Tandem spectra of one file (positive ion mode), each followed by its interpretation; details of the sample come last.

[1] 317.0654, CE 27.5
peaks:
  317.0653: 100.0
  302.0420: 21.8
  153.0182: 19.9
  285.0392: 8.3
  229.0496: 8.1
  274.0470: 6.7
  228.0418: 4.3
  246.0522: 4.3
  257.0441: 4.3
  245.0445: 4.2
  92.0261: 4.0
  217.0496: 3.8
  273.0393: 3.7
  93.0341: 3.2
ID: Ion formula C16H13O7+; adduct and structure open. Class: Flavonoids. Confidence 1.00.
Peak assignments: 92.0261: C6H4O+•; 93.0341: C6H5O+; 153.0182: C7H5O4+; 217.0496: C12H9O4+; 228.0418: C13H8O4+•; 229.0496: C13H9O4+ (loss of C3H4O3); 245.0445: C13H9O5+ (loss of C3H4O2); 246.0522: C13H10O5+•; 257.0441: C14H9O5+ (loss of C2H4O2); 273.0393: C14H9O6+ (loss of C2H4O); 274.0470: C14H10O6+•; 285.0392: C15H9O6+ (loss of CH4O); 302.0420: C15H10O7+•; 317.0653: C16H13O7+ precursor

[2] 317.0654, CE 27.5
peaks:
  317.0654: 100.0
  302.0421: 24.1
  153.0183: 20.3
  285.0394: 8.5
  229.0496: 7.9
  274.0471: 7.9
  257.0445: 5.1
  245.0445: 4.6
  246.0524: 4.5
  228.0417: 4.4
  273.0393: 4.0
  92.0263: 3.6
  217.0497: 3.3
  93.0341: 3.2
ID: Ion formula C16H13O7+; adduct and structure open. Confidence 1.00.
Peak assignments: 92.0263: C6H4O+•; 93.0341: C6H5O+; 153.0183: C7H5O4+; 217.0497: C12H9O4+; 228.0417: C13H8O4+•; 229.0496: C13H9O4+ (loss of C3H4O3); 245.0445: C13H9O5+ (loss of C3H4O2); 246.0524: C13H10O5+•; 257.0445: C14H9O5+ (loss of C2H4O2); 273.0393: C14H9O6+ (loss of C2H4O); 274.0471: C14H10O6+•; 285.0394: C15H9O6+ (loss of CH4O); 302.0421: C15H10O7+•; 317.0654: C16H13O7+ precursor

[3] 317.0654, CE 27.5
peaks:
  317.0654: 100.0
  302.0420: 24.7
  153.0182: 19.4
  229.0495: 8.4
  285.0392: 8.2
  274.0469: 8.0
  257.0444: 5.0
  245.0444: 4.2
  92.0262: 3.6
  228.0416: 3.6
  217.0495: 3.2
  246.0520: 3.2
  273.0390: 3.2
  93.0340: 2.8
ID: Ion formula C16H13O7+; adduct and structure open. Class: Flavonoids. Confidence 1.00.
Peak assignments: 92.0262: C6H4O+•; 93.0340: C6H5O+; 153.0182: C7H5O4+; 217.0495: C12H9O4+; 228.0416: C13H8O4+•; 229.0495: C13H9O4+ (loss of C3H4O3); 245.0444: C13H9O5+ (loss of C3H4O2); 246.0520: C13H10O5+•; 257.0444: C14H9O5+ (loss of C2H4O2); 273.0390: C14H9O6+ (loss of C2H4O); 274.0469: C14H10O6+•; 285.0392: C15H9O6+ (loss of CH4O); 302.0420: C15H10O7+•; 317.0654: C16H13O7+ precursor

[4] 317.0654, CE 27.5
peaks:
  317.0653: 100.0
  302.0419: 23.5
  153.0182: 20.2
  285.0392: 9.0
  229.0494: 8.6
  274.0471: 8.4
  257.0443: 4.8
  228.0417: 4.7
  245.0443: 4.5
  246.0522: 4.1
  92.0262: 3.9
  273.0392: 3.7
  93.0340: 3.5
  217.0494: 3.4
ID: Ion formula C16H13O7+; adduct and structure open. Confidence 1.00.
Peak assignments: 92.0262: C6H4O+•; 93.0340: C6H5O+; 153.0182: C7H5O4+; 217.0494: C12H9O4+; 228.0417: C13H8O4+•; 229.0494: C13H9O4+ (loss of C3H4O3); 245.0443: C13H9O5+ (loss of C3H4O2); 246.0522: C13H10O5+•; 257.0443: C14H9O5+ (loss of C2H4O2); 273.0392: C14H9O6+ (loss of C2H4O); 274.0471: C14H10O6+•; 285.0392: C15H9O6+ (loss of CH4O); 302.0419: C15H10O7+•; 317.0653: C16H13O7+ precursor

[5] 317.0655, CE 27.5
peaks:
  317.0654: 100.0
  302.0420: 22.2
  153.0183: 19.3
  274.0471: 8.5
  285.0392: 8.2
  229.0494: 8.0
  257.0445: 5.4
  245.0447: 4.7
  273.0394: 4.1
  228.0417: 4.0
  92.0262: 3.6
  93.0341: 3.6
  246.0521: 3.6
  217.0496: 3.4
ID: Ion formula C16H13O7+; adduct and structure open. Class: Flavonoids. Confidence 1.00.
Peak assignments: 92.0262: C6H4O+•; 93.0341: C6H5O+; 153.0183: C7H5O4+; 217.0496: C12H9O4+; 228.0417: C13H8O4+•; 229.0494: C13H9O4+ (loss of C3H4O3); 245.0447: C13H9O5+ (loss of C3H4O2); 246.0521: C13H10O5+•; 257.0445: C14H9O5+ (loss of C2H4O2); 273.0394: C14H9O6+ (loss of C2H4O); 274.0471: C14H10O6+•; 285.0392: C15H9O6+ (loss of CH4O); 302.0420: C15H10O7+•; 317.0654: C16H13O7+ precursor

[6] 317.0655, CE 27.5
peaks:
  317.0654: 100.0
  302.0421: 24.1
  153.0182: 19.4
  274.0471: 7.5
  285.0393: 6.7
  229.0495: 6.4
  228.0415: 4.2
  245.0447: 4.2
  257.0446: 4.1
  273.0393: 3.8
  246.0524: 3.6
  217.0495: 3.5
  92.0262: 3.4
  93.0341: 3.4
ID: Ion formula C16H13O7+; adduct and structure open. Confidence 1.00.
Peak assignments: 92.0262: C6H4O+•; 93.0341: C6H5O+; 153.0182: C7H5O4+; 217.0495: C12H9O4+; 228.0415: C13H8O4+•; 229.0495: C13H9O4+ (loss of C3H4O3); 245.0447: C13H9O5+ (loss of C3H4O2); 246.0524: C13H10O5+•; 257.0446: C14H9O5+ (loss of C2H4O2); 273.0393: C14H9O6+ (loss of C2H4O); 274.0471: C14H10O6+•; 285.0393: C15H9O6+ (loss of CH4O); 302.0421: C15H10O7+•; 317.0654: C16H13O7+ precursor

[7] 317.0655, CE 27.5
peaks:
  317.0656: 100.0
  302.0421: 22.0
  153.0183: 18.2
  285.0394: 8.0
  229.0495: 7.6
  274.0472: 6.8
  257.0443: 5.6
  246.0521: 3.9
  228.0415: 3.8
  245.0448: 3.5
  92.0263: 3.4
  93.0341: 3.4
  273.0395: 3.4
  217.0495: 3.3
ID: Ion formula C16H13O7+; adduct and structure open. Confidence 1.00.
Peak assignments: 92.0263: C6H4O+•; 93.0341: C6H5O+; 153.0183: C7H5O4+; 217.0495: C12H9O4+; 228.0415: C13H8O4+•; 229.0495: C13H9O4+ (loss of C3H4O3); 245.0448: C13H9O5+ (loss of C3H4O2); 246.0521: C13H10O5+•; 257.0443: C14H9O5+ (loss of C2H4O2); 273.0395: C14H9O6+ (loss of C2H4O); 274.0472: C14H10O6+•; 285.0394: C15H9O6+ (loss of CH4O); 302.0421: C15H10O7+•; 317.0656: C16H13O7+ precursor

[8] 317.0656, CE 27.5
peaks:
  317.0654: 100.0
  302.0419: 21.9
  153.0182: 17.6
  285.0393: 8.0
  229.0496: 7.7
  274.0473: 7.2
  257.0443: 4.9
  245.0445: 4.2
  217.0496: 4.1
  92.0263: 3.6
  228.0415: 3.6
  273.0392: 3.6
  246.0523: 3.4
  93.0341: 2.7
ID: Ion formula C16H13O7+; adduct and structure open. Confidence 1.00.
Peak assignments: 92.0263: C6H4O+•; 93.0341: C6H5O+; 153.0182: C7H5O4+; 217.0496: C12H9O4+; 228.0415: C13H8O4+•; 229.0496: C13H9O4+ (loss of C3H4O3); 245.0445: C13H9O5+ (loss of C3H4O2); 246.0523: C13H10O5+•; 257.0443: C14H9O5+ (loss of C2H4O2); 273.0392: C14H9O6+ (loss of C2H4O); 274.0473: C14H10O6+•; 285.0393: C15H9O6+ (loss of CH4O); 302.0419: C15H10O7+•; 317.0654: C16H13O7+ precursor

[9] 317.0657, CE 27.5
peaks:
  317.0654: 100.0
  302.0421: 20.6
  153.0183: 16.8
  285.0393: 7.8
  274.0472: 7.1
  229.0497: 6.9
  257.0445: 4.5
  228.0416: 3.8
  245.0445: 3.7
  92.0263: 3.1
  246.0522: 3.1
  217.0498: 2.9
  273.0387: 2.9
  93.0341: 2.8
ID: Ion formula C16H13O7+; adduct and structure open. Class: Flavonoids. Confidence 1.00.
Peak assignments: 92.0263: C6H4O+•; 93.0341: C6H5O+; 153.0183: C7H5O4+; 217.0498: C12H9O4+; 228.0416: C13H8O4+•; 229.0497: C13H9O4+ (loss of C3H4O3); 245.0445: C13H9O5+ (loss of C3H4O2); 246.0522: C13H10O5+•; 257.0445: C14H9O5+ (loss of C2H4O2); 274.0472: C14H10O6+•; 285.0393: C15H9O6+ (loss of CH4O); 302.0421: C15H10O7+•; 317.0654: C16H13O7+ precursor

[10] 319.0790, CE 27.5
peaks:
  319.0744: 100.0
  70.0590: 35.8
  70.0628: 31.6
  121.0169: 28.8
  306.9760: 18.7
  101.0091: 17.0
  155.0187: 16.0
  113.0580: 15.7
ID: Unknown.

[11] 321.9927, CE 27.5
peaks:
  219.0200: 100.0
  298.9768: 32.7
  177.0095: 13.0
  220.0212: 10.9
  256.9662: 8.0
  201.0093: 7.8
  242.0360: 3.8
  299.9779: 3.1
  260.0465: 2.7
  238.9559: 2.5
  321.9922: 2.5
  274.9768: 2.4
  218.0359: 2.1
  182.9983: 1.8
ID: No annotation.

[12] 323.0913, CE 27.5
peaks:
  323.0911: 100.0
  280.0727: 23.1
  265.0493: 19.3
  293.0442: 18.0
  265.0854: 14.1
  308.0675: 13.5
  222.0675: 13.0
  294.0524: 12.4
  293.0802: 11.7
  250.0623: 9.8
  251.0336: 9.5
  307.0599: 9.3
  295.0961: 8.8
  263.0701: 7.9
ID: Ion formula C19H15O5+; adduct and structure open. Confidence 1.00.
Peak assignments: 222.0675: C15H10O2+•; 250.0623: C16H10O3+•; 263.0701: C17H11O3+ (loss of C2H4O2); 265.0493: C16H9O4+ (loss of C3H6O); 265.0854: C17H13O3+ (loss of C2H2O2); 280.0727: C17H12O4+•; 293.0442: C17H9O5+ (loss of C2H6); 294.0524: C17H10O5+•; 295.0961: C18H15O4+ (loss of CO); 307.0599: C18H11O5+ (loss of CH4); 308.0675: C18H12O5+•; 323.0911: C19H15O5+ precursor

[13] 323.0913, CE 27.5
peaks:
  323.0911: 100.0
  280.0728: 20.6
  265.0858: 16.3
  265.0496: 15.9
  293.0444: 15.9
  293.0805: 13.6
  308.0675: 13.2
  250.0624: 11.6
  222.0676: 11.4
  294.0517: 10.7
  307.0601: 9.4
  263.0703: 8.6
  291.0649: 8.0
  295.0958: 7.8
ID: Ion formula C19H15O5+; adduct and structure open. Confidence 1.00.
Peak assignments: 222.0676: C15H10O2+•; 250.0624: C16H10O3+•; 263.0703: C17H11O3+ (loss of C2H4O2); 265.0496: C16H9O4+ (loss of C3H6O); 265.0858: C17H13O3+ (loss of C2H2O2); 280.0728: C17H12O4+•; 291.0649: C18H11O4+ (loss of CH4O); 293.0444: C17H9O5+ (loss of C2H6); 293.0805: C18H13O4+ (loss of CH2O); 307.0601: C18H11O5+ (loss of CH4); 308.0675: C18H12O5+•; 323.0911: C19H15O5+ precursor

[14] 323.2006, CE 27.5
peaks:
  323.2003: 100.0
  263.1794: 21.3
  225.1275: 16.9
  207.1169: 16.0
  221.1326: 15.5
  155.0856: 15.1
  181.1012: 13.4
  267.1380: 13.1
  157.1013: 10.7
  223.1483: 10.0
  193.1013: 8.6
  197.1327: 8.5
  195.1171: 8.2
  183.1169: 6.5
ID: Ion formula C22H27O2+; adduct and structure open. Confidence 1.00.
Peak assignments: 155.0856: C12H11+; 157.1013: C12H13+; 181.1012: C14H13+; 183.1169: C14H15+; 193.1013: C15H13+; 195.1171: C15H15+; 197.1327: C15H17+; 207.1169: C16H15+; 221.1326: C17H17+; 223.1483: C17H19+; 225.1275: C16H17O+ (loss of C6H10O); 263.1794: C20H23+ (loss of C2H4O2); 267.1380: C18H19O2+ (loss of C4H8); 323.2003: C22H27O2+ precursor

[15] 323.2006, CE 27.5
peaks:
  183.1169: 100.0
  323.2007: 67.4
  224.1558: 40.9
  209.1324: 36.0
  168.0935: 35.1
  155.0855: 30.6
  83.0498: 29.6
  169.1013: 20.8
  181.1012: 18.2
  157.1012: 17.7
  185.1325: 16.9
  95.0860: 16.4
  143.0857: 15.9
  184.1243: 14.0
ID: Ion formula C22H27O2+; adduct and structure open. Confidence 0.99.
Peak assignments: 83.0498: C5H7O+; 95.0860: C7H11+; 143.0857: C11H11+; 155.0855: C12H11+; 157.1012: C12H13+; 168.0935: C13H12+•; 169.1013: C13H13+; 181.1012: C14H13+; 183.1169: C14H15+; 184.1243: C14H16+•; 185.1325: C14H17+; 209.1324: C16H17+; 224.1558: C17H20+•; 323.2007: C22H27O2+ precursor

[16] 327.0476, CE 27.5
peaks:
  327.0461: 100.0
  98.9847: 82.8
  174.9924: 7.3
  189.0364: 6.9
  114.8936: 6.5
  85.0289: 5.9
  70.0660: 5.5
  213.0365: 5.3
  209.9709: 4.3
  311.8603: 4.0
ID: No confident match or formula.

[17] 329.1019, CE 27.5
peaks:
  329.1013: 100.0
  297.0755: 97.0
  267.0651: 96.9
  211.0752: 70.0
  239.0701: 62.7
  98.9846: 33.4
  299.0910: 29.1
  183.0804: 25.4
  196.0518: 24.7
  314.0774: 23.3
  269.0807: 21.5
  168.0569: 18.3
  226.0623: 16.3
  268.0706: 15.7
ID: Ion formula C18H17O6+; adduct and structure open. Confidence 1.00.
Peak assignments: 168.0569: C12H8O+•; 183.0804: C13H11O+; 196.0518: C13H8O2+•; 211.0752: C14H11O2+; 226.0623: C14H10O3+•; 239.0701: C15H11O3+ (loss of C3H6O3); 267.0651: C16H11O4+ (loss of C2H6O2); 269.0807: C16H13O4+ (loss of C2H4O2); 297.0755: C17H13O5+ (loss of CH4O); 299.0910: C17H15O5+ (loss of CH2O); 329.1013: C18H17O6+ precursor

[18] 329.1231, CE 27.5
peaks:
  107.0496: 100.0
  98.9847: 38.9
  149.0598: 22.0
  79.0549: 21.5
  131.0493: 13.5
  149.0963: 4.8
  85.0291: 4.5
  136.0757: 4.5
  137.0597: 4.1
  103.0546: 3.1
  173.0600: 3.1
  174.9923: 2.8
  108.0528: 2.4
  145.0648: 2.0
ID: Ion C15H21O8+, likely [M+H]+ of C15H20O8; structure open. Confidence 1.00.
Peak assignments: 79.0549: C6H7+; 85.0291: C4H5O2+; 107.0496: C7H7O+; 131.0493: C9H7O+; 137.0597: C8H9O2+; 149.0598: C9H9O2+; 149.0963: C10H13O+
Ranked candidates for C15H20O8 [M+H]+: O=C(O)CC(OC1OC(CO)C(O)C(O)C1O)c1ccccc1 (in silico): 0.11; Dihydromelilotoside, O=C(O)CCc1ccccc1OC1OC(CO)C(O)C(O)C1O: 0.04; something else: 0.85

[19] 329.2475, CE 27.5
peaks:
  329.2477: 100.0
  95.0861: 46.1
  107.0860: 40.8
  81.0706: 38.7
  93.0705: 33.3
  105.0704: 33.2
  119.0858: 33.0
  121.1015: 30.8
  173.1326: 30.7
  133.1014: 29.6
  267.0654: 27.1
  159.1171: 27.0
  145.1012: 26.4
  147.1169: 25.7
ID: Ion formula C22H33O2+; adduct and structure open. Confidence 1.00.
Peak assignments: 81.0706: C6H9+; 93.0705: C7H9+; 95.0861: C7H11+; 105.0704: C8H9+; 107.0860: C8H11+; 119.0858: C9H11+; 121.1015: C9H13+; 133.1014: C10H13+; 145.1012: C11H13+; 147.1169: C11H15+; 159.1171: C12H15+; 173.1326: C13H17+; 329.2477: C22H33O2+ precursor

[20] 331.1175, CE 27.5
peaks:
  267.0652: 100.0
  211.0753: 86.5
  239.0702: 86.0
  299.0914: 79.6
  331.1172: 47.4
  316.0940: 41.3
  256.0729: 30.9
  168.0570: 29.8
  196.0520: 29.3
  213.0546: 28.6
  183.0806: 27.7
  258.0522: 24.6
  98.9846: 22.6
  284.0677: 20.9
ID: Ion C18H19O6+, likely [M+H]+ of C18H18O6; structure open. Confidence 0.80.
Peak assignments: 168.0570: C12H8O+•; 183.0806: C13H11O+; 196.0520: C13H8O2+•; 211.0753: C14H11O2+; 213.0546: C13H9O3+; 239.0702: C15H11O3+ (loss of C3H8O3); 256.0729: C15H12O4+•; 258.0522: C14H10O5+•; 267.0652: C16H11O4+ (loss of C2H8O2); 284.0677: C16H12O5+•; 299.0914: C17H15O5+ (loss of CH4O); 316.0940: C17H16O6+•; 331.1172: C18H19O6+ precursor

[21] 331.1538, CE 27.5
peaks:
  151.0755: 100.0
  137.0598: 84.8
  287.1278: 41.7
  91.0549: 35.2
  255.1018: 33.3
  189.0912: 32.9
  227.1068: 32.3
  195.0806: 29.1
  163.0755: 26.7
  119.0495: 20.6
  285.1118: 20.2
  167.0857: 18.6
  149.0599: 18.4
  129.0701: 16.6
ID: Ion formula C19H23O5+; adduct and structure open. Confidence 1.00.
Peak assignments: 91.0549: C7H7+; 119.0495: C8H7O+; 129.0701: C10H9+; 137.0598: C8H9O2+; 149.0599: C9H9O2+; 151.0755: C9H11O2+; 163.0755: C10H11O2+; 167.0857: C13H11+; 189.0912: C12H13O2+; 195.0806: C14H11O+; 227.1068: C15H15O2+; 255.1018: C16H15O3+ (loss of C3H8O2); 285.1118: C17H17O4+ (loss of C2H6O); 287.1278: C17H19O4+ (loss of C2H4O)

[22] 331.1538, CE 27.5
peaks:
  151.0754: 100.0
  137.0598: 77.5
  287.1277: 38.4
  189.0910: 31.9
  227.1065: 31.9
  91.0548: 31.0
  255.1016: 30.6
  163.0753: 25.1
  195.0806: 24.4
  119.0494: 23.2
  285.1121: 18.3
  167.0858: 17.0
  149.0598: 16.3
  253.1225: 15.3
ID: Ion formula C19H23O5+; adduct and structure open. Confidence 1.00.
Peak assignments: 91.0548: C7H7+; 119.0494: C8H7O+; 137.0598: C8H9O2+; 149.0598: C9H9O2+; 151.0754: C9H11O2+; 163.0753: C10H11O2+; 167.0858: C13H11+; 189.0910: C12H13O2+; 195.0806: C14H11O+; 227.1065: C15H15O2+; 253.1225: C17H17O2+ (loss of C2H6O3); 255.1016: C16H15O3+ (loss of C3H8O2); 285.1121: C17H17O4+ (loss of C2H6O); 287.1277: C17H19O4+ (loss of C2H4O)

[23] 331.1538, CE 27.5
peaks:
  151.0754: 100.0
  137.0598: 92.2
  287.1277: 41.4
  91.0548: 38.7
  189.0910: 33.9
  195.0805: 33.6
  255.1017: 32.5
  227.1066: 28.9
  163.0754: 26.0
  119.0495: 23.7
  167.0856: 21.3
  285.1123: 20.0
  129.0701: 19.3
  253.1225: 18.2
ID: Ion formula C19H23O5+; adduct and structure open. Confidence 1.00.
Peak assignments: 91.0548: C7H7+; 119.0495: C8H7O+; 129.0701: C10H9+; 137.0598: C8H9O2+; 151.0754: C9H11O2+; 163.0754: C10H11O2+; 167.0856: C13H11+; 189.0910: C12H13O2+; 195.0805: C14H11O+; 227.1066: C15H15O2+; 253.1225: C17H17O2+ (loss of C2H6O3); 255.1017: C16H15O3+ (loss of C3H8O2); 285.1123: C17H17O4+ (loss of C2H6O); 287.1277: C17H19O4+ (loss of C2H4O)

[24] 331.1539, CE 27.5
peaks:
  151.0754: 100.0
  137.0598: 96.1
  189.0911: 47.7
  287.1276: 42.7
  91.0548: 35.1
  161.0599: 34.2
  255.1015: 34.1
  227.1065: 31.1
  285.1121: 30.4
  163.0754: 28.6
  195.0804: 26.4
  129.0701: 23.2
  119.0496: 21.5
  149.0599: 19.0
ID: Ion formula C19H23O5+; adduct and structure open. Confidence 1.00.
Peak assignments: 91.0548: C7H7+; 119.0496: C8H7O+; 129.0701: C10H9+; 137.0598: C8H9O2+; 149.0599: C9H9O2+; 151.0754: C9H11O2+; 161.0599: C10H9O2+; 163.0754: C10H11O2+; 189.0911: C12H13O2+; 195.0804: C14H11O+; 227.1065: C15H15O2+; 255.1015: C16H15O3+ (loss of C3H8O2); 285.1121: C17H17O4+ (loss of C2H6O); 287.1276: C17H19O4+ (loss of C2H4O)

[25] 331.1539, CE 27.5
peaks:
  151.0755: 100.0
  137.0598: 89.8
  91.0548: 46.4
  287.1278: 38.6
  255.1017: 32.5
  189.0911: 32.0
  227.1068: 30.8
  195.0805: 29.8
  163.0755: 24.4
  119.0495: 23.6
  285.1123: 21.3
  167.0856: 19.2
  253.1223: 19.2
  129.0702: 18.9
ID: Ion formula C19H23O5+; adduct and structure open. Confidence 1.00.
Peak assignments: 91.0548: C7H7+; 119.0495: C8H7O+; 129.0702: C10H9+; 137.0598: C8H9O2+; 151.0755: C9H11O2+; 163.0755: C10H11O2+; 167.0856: C13H11+; 189.0911: C12H13O2+; 195.0805: C14H11O+; 227.1068: C15H15O2+; 253.1223: C17H17O2+ (loss of C2H6O3); 255.1017: C16H15O3+ (loss of C3H8O2); 285.1123: C17H17O4+ (loss of C2H6O); 287.1278: C17H19O4+ (loss of C2H4O)

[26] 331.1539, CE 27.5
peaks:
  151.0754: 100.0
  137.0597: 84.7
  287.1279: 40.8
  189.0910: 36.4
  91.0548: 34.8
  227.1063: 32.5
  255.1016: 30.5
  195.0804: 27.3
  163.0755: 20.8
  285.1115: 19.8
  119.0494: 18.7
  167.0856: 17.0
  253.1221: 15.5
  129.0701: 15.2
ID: Ion formula C19H23O5+; adduct and structure open. Confidence 1.00.
Peak assignments: 91.0548: C7H7+; 119.0494: C8H7O+; 129.0701: C10H9+; 137.0597: C8H9O2+; 151.0754: C9H11O2+; 163.0755: C10H11O2+; 167.0856: C13H11+; 189.0910: C12H13O2+; 195.0804: C14H11O+; 227.1063: C15H15O2+; 253.1221: C17H17O2+ (loss of C2H6O3); 255.1016: C16H15O3+ (loss of C3H8O2); 287.1279: C17H19O4+ (loss of C2H4O)

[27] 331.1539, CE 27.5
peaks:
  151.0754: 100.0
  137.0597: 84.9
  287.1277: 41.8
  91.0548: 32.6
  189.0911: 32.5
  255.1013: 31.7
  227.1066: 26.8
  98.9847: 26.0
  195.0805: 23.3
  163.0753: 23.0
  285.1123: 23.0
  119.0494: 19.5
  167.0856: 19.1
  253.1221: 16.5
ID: Ion formula C19H23O5+; adduct and structure open. Confidence 1.00.
Peak assignments: 91.0548: C7H7+; 119.0494: C8H7O+; 137.0597: C8H9O2+; 151.0754: C9H11O2+; 163.0753: C10H11O2+; 167.0856: C13H11+; 189.0911: C12H13O2+; 195.0805: C14H11O+; 227.1066: C15H15O2+; 253.1221: C17H17O2+ (loss of C2H6O3); 255.1013: C16H15O3+ (loss of C3H8O2); 285.1123: C17H17O4+ (loss of C2H6O); 287.1277: C17H19O4+ (loss of C2H4O)

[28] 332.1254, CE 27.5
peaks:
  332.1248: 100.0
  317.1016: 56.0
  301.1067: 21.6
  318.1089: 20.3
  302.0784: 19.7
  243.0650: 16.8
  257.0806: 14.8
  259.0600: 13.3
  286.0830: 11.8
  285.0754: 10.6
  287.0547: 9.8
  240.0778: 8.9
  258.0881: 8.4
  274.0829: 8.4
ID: No confident match or formula.

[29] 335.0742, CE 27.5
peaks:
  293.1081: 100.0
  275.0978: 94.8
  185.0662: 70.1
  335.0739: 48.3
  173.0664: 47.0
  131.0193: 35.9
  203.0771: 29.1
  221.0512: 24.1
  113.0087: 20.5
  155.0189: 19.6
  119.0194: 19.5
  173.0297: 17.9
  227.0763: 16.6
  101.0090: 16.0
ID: No annotation.

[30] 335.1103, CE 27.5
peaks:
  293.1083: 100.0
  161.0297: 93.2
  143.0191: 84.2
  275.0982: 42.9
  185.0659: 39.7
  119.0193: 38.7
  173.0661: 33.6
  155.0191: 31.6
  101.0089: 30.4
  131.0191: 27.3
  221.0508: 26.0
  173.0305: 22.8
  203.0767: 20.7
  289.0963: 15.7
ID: No annotation.

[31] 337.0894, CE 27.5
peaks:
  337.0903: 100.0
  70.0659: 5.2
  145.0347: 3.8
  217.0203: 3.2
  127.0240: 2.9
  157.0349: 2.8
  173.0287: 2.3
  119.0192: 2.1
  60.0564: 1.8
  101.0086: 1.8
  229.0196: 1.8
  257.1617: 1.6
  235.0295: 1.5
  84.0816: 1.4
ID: Not annotated.

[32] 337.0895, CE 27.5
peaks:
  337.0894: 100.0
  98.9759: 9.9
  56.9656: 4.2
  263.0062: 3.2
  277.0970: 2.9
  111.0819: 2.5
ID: Not annotated.

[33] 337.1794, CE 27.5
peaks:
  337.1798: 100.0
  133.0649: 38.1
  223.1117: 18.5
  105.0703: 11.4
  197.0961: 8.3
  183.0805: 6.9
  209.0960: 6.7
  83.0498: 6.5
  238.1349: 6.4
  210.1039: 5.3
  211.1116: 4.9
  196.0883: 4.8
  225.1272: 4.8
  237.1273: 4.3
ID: Ion formula C22H25O3+; adduct and structure open. Confidence 0.99.
Peak assignments: 83.0498: C5H7O+; 105.0703: C8H9+; 133.0649: C9H9O+; 183.0805: C13H11O+; 196.0883: C14H12O+•; 197.0961: C14H13O+; 209.0960: C15H13O+; 210.1039: C15H14O+•; 211.1116: C15H15O+; 223.1117: C16H15O+; 225.1272: C16H17O+; 237.1273: C17H17O+; 238.1349: C17H18O+•; 337.1798: C22H25O3+ precursor

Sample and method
Species named by the depositors: Schisandra chinensis
Instrument: Q Exactive
Project: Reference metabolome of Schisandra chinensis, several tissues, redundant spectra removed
